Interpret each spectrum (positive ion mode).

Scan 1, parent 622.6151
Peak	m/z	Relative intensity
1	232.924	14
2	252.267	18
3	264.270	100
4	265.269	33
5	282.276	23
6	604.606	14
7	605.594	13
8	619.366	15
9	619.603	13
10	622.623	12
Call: Lipid: Cer 18:1;O2/22:0 (C40H79NO3, [M+H]+). It comes off at 783 s.
Peaks: 252.267 = C17H34N+; 264.270 = C18H34N+; 282.276 = C18H36NO+; 604.606 = C40H78NO2+ loss of H2O

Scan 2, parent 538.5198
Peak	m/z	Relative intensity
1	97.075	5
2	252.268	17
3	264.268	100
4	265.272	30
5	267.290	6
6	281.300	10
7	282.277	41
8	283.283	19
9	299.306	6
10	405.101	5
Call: Level 3: Cer 18:1;O2/16:0 | C34H67NO3 | [M+H]+. Double-bond positions are not determined. It comes off at 747 s.
Peaks: 252.268 = C17H34N+; 264.268 = C18H34N+; 282.277 = C18H36NO+

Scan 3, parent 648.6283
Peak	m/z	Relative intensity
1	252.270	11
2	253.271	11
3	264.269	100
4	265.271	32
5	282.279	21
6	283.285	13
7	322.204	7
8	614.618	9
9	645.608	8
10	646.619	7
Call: Cer 18:1;O2/24:1, C42H81NO3, [M+H]+; ceramide by its class-specific fragments. It comes off at 761 s.
Peaks: 264.269 = C18H34N+; 282.279 = C18H36NO+

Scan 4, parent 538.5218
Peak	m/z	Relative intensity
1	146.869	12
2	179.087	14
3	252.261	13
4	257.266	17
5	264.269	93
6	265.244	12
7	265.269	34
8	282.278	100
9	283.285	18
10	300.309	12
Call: Fragments are those of a ceramide. Mass fits Cer 18:1;O2/16:0, C34H67NO3, as [M+H]+. Double-bond positions are not determined. It comes off at 784 s.
Peaks: 264.269 = C18H34N+; 282.278 = C18H36NO+

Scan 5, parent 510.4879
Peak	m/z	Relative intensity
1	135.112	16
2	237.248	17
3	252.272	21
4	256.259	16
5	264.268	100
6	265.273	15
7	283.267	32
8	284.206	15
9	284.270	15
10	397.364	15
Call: Level 3: Cer 18:1;O2/14:0 | C32H63NO3 | [M+H]+. It comes off at 682 s.
Peaks: 264.268 = C18H34N+; 397.364 = C25H49O3+

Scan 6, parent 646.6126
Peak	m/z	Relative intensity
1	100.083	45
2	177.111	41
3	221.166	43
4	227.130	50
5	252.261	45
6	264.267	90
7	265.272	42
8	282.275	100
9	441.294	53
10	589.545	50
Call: Lipid: Cer 42:3;O2 (C42H79NO3, [M+H]+). It comes off at 670 s.
Peaks: 264.267 = C18H34N+

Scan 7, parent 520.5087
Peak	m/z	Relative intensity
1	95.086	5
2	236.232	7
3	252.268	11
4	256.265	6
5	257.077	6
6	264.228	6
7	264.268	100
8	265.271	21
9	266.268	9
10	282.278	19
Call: ceramide; Cer 18:1;O2/16:0; C34H67NO3; [M+H-H2O]+. Double-bond positions are not determined. It comes off at 751 s.
Peaks: 95.086 = C7H11+; 252.268 = C17H34N+; 264.268 = C18H34N+; 282.278 = C18H36NO+

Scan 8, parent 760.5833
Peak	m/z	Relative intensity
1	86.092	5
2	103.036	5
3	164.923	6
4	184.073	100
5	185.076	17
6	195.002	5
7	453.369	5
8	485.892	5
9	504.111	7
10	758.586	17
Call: phosphatidylcholine; PC 34:1; C42H82NO8P; [M+H]+. It comes off at 726 s.
Peaks: 453.369 = C24H54O5P+

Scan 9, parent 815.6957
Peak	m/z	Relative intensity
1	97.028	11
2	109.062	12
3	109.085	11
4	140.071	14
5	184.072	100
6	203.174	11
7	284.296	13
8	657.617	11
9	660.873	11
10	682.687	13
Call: Fragments are those of a sphingomyelin. Mass fits SM 42:1;O2, C47H95N2O6P, as [M+H]+. Sum composition; the individual chains are not resolved. It comes off at 810 s.
Peaks: 97.028 = C5H5O2+; 140.071 = C7H10NO2+; 203.174 = C10H23N2O2+; 284.296 = C18H38NO+

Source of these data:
Study organism: Homo sapiens
MS platform: maXis
Study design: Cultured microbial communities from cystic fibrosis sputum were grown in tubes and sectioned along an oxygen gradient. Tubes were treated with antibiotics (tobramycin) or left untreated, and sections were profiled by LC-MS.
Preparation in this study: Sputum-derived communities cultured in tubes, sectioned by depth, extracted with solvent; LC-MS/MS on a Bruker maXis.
Material: sputum culture section
Treatment: tobramycin
Study: 3D WinCF Tubes
Repository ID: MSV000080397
